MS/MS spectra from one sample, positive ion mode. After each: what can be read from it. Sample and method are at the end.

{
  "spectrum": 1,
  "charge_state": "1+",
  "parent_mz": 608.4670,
  "data": {"121.1004": [86, "C9H13+"],"184.0723": [710, "C5H15NO4P+"],"185.0663": 115,"367.2767": 84,"425.4026": [134, "C30H51N+•"],"605.4183": 153,"605.4980": 91,"606.4590": 115,"606.5106": 105,"608.4661": [999, "C32H67NO7P+ (precursor)"]}
}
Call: [M+H]+ of LPC 24:0, C32H66NO7P (rule-based lipid annotation). The spectrum gives chain length, not branching or attachment site. Observed at 704 s.

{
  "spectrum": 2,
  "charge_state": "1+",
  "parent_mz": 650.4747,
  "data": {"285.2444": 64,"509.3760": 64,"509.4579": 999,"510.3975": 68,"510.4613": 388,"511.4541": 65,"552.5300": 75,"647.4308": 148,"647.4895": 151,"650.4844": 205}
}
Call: PE 29:0, C34H68NO8P, [M+H]+; phosphatidylethanolamine by its class-specific fragments. Only the total of carbons and double bonds is known. Observed at 726 s.

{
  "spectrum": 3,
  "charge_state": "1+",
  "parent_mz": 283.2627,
  "data": {"97.1015": [180, "C7H13+"],"139.1098": 198,"149.1319": [230, "C11H17+"],"153.1271": [232, "C10H17O+"],"167.1412": 198,"171.1380": [218, "C10H19O2+"],"247.2412": [534, "C18H31+ (loss of 2 H2O)"],"265.2518": [999, "C18H33O+ (loss of H2O)"],"266.2542": 253,"283.2620": [488, "C18H35O2+ (precursor)"]}
}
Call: Ion formula C18H35O2+; adduct and structure open. Observed at 613 s.

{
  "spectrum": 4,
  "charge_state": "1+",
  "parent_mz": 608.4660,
  "data": {"104.1074": [139, "C5H14NO+"],"125.0018": 136,"184.0419": 64,"184.0731": [999, "C5H15NO4P+"],"367.2705": 64,"425.3989": [188, "C27H53O3+"],"590.4676": 62,"605.4354": 94,"606.4380": 87,"608.4631": [763, "C32H67NO7P+ (precursor)"]}
}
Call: lysophosphatidylcholine; LPC 24:0; C32H66NO7P; [M+H]+. Observed at 702 s.

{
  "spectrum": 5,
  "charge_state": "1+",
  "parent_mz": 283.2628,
  "data": {"81.0703": [261, "C6H9+"],"97.1003": [287, "C7H13+"],"121.1010": [299, "C9H13+"],"125.0966": [295, "C8H13O+"],"149.1332": 325,"153.1272": [380, "C10H17O+"],"247.2408": [817, "C18H31+ (loss of 2 H2O)"],"265.2512": [999, "C18H33O+ (loss of H2O)"],"266.2553": 394,"283.2621": [531, "C18H35O2+ (precursor)"]}
}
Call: Ion formula C18H35O2+; adduct and structure open. Observed at 612 s.

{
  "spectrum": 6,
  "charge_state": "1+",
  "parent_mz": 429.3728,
  "data": {"119.0847": [75, "C9H11+"],"161.0962": [64, "C11H13O+"],"165.0904": [999, "C10H13O2+"],"166.0949": 99,"205.1219": [70, "C13H17O2+"],"409.3436": 329,"410.3515": [112, "C29H46O+•"],"427.2988": 147,"427.3592": 476,"429.3751": [118, "C29H49O2+ (precursor)"]}
}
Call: Ion formula C29H49O2+; adduct and structure open. Observed at 652 s.

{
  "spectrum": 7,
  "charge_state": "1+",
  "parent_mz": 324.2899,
  "data": {"83.0865": 300,"85.1027": 190,"111.1154": 190,"121.0999": [215, "C9H13+"],"199.1682": [205, "C12H23O2+"],"247.2411": [410, "C18H31+ (loss of C2H7NO2)"],"265.2513": [897, "C18H33O+ (loss of C2H5NO)"],"266.2570": 251,"283.2626": [999, "C18H35O2+ (loss of C2H3N)"],"284.2646": 205}
}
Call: Ion formula C20H38NO2+; adduct and structure open. Observed at 618 s.

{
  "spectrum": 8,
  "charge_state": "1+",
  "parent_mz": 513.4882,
  "data": {"81.0697": [61, "C6H9+"],"85.1016": [66, "C6H13+"],"95.0853": [82, "C7H11+"],"109.1001": [60, "C8H13+"],"123.1181": 58,"239.2366": [999, "C16H31O+"],"240.2418": 125,"257.2472": [693, "C16H33O2+"],"258.2483": 69,"275.2587": [206, "C16H35O3+"]}
}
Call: Ion formula C32H65O4+; adduct and structure open. Observed at 604 s.

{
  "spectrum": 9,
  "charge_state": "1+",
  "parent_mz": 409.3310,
  "data": {"85.1011": [578, "C6H13+"],"113.1314": [316, "C8H17+"],"127.1493": 300,"151.0745": [535, "C9H11O2+"],"165.0901": [477, "C10H13O2+"],"177.0895": 349,"265.1772": 292,"307.2269": [296, "C19H31O3+"],"391.3201": [343, "C25H43O3+ (loss of H2O)"],"409.3300": [999, "C25H45O4+ (precursor)"]}
}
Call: Level 4: C25H45O4+. Observed at 630 s.

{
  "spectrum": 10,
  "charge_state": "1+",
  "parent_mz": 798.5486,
  "data": {"184.0709": 51,"308.2949": [95, "C20H38NO+"],"326.3030": [125, "C20H40NO2+"],"520.5051": [65, "C34H66NO2+"],"538.5189": [999, "C34H68NO3+"],"539.5248": 351,"794.4844": 43,"798.5559": [136, "C40H81NO12P+ (precursor)"]}
}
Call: Ion C40H81NO12P+, likely [M+H]+ of C40H80NO12P; structure open. Observed at 623 s.

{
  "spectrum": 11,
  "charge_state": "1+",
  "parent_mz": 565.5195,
  "data": {"121.1015": [74, "C9H13+"],"135.1154": 87,"149.1323": [84, "C11H17+"],"247.2407": [194, "C18H31+"],"265.2522": [999, "C18H33O+"],"266.2557": 163,"283.2628": [785, "C18H35O2+"],"284.2666": 175,"529.4960": [158, "C36H65O2+ (loss of 2 H2O)"],"547.5132": 138}
}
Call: Ion formula C36H69O4+; adduct and structure open. Class: Fatty Acyls. Observed at 614 s.

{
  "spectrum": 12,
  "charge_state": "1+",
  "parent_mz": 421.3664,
  "data": {"85.0643": [112, "C5H9O+"],"123.0429": [999, "C7H7O2+"],"124.0473": 127,"155.0119": 142,"377.2681": 115,"402.3325": 115,"403.3560": [592, "C27H47O2+ (loss of H2O)"],"404.3641": [193, "C27H48O2+•"],"405.3615": 118,"421.3639": [694, "C27H49O3+ (precursor)"]}
}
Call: Ion formula C27H49O3+; adduct and structure open. Observed at 619 s.

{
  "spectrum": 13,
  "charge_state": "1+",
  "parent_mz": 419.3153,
  "data": {"81.0703": [88, "C6H9+"],"85.0997": 196,"127.1474": [329, "C9H19+"],"128.1476": 93,"146.9098": 80,"149.0228": [999, "C8H5O3+"],"165.0907": [110, "C10H13O2+"],"169.0997": 83,"177.0544": [85, "C10H9O3+"],"177.1690": 93}
}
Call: Ion formula C26H43O4+; adduct and structure open. Observed at 719 s.
Candidates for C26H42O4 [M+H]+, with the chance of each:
  0.25 Diisononyl phthalate, CC(C)CCCCCCOC(=O)c1ccccc1C(=O)OCCCCCCC(C)C
  0.04 Dinonyl phthalate, CCCCCCCCCOC(=O)c1ccccc1C(=O)OCCCCCCCCC
  0.04 CCCC(C)(C)CCCOC(=O)c1ccccc1C(=O)OCCCC(C)CC(C)C
  0.04 bis(4,5,5-trimethylhexyl) benzene-1,2-dicarboxylate, CC(CCCOC(=O)c1ccccc1C(=O)OCCCC(C)C(C)(C)C)C(C)(C)C
  0.04 Bis(3,5,5-trimethylhexyl) phthalate, CC(CCOC(=O)c1ccccc1C(=O)OCCC(C)CC(C)(C)C)CC(C)(C)C
  0.59 none of these

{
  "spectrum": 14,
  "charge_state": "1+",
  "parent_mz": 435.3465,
  "data": {"125.0595": [213, "C7H9O2+"],"153.0548": [148, "C8H9O3+"],"295.1887": [287, "C17H27O4+"],"309.2064": [113, "C18H29O4+"],"323.2170": 172,"337.2292": 113,"351.2520": [165, "C21H35O4+ (loss of C6H12)"],"365.2757": 120,"417.3365": [230, "C27H45O3+ (loss of H2O)"],"435.3481": [999, "C27H47O4+ (precursor)"]}
}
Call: Ion formula C27H47O4+; adduct and structure open. Observed at 709 s.

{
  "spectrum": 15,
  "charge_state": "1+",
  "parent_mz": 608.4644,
  "data": {"104.1055": 212,"184.0728": [686, "C5H15NO4P+"],"425.3979": [138, "C27H53O3+"],"426.4058": 86,"590.4616": 96,"592.4025": 73,"605.3755": 101,"605.5062": 205,"606.4496": 151,"608.4693": [999, "C32H67NO7P+ (precursor)"]}
}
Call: [M+H]+ of LPC 24:0, C32H66NO7P (rule-based lipid annotation). Observed at 705 s.

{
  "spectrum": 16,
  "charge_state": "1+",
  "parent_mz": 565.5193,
  "data": {"121.1024": 85,"135.1163": [148, "C10H15+"],"149.1307": 94,"247.2393": 192,"265.2519": [999, "C18H33O+"],"266.2547": 199,"283.2628": [766, "C18H35O2+"],"284.2649": 147,"529.4973": [176, "C36H65O2+ (loss of 2 H2O)"],"547.5027": 109}
}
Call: Ion formula C36H69O4+; adduct and structure open. Observed at 616 s.

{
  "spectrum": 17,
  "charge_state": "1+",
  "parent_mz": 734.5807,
  "data": {"264.2663": 153,"282.2782": [369, "C18H36NO+"],"283.2806": 75,"300.2887": [185, "C18H38NO2+"],"536.5027": [61, "C34H66NO3+"],"554.5160": 463,"555.5177": 161,"572.5242": [999, "C34H70NO5+"],"573.5288": 335,"574.5335": 61}
}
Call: Ion C40H80NO10+, likely [M+H]+ of C40H79NO10; structure open. Observed at 695 s.

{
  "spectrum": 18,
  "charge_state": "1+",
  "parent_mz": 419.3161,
  "data": {"81.0675": 99,"85.0993": 179,"127.1474": [367, "C9H19+"],"149.0221": [999, "C8H5O3+"],"150.0283": 84,"153.0543": [123, "C8H9O3+"],"167.0322": 80,"189.1629": [77, "C14H21+"],"275.1581": 124,"293.1745": [97, "C17H25O4+"]}
}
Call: Ion formula C26H43O4+; adduct and structure open. Observed at 722 s.
Candidates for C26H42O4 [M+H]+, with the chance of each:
  0.25 Diisononyl phthalate, CC(C)CCCCCCOC(=O)c1ccccc1C(=O)OCCCCCCC(C)C
  0.03 Dinonyl phthalate, CCCCCCCCCOC(=O)c1ccccc1C(=O)OCCCCCCCCC
  0.03 Bis(3,5,5-trimethylhexyl) phthalate, CC(CCOC(=O)c1ccccc1C(=O)OCCC(C)CC(C)(C)C)CC(C)(C)C
  0.69 none of these

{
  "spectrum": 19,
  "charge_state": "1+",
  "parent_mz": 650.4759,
  "data": {"254.9549": 43,"256.9520": 43,"509.4549": [999, "C32H61O4+"],"510.4626": 270,"552.5330": 85,"647.4484": 59,"647.4868": 64,"647.5080": 60,"648.5093": 66,"650.4774": [326, "C34H69NO8P+ (precursor)"]}
}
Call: Fragments are those of a phosphatidylethanolamine. Mass fits PE 29:0, C34H68NO8P, as [M+H]+. Observed at 727 s.

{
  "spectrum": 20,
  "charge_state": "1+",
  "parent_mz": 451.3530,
  "data": {"98.9814": 59,"124.0485": 30,"125.1331": [38, "C9H17+"],"155.0094": 150,"165.0931": 69,"173.0174": 34,"183.0414": [473, "C10H8NaO2+"],"184.0395": 30,"267.2723": 30,"451.3553": [999, "C29H48NaO2+ (precursor)"]}
}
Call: Ion formula C29H48NaO2+; adduct and structure open. This ion alone may not settle the call. Observed at 662 s.

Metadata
Source: Mus musculus
Acquired on: Bruker impact HD (Q-TOF)
Sample metadata: time: embryonic day 17.5; material: feces
Dataset: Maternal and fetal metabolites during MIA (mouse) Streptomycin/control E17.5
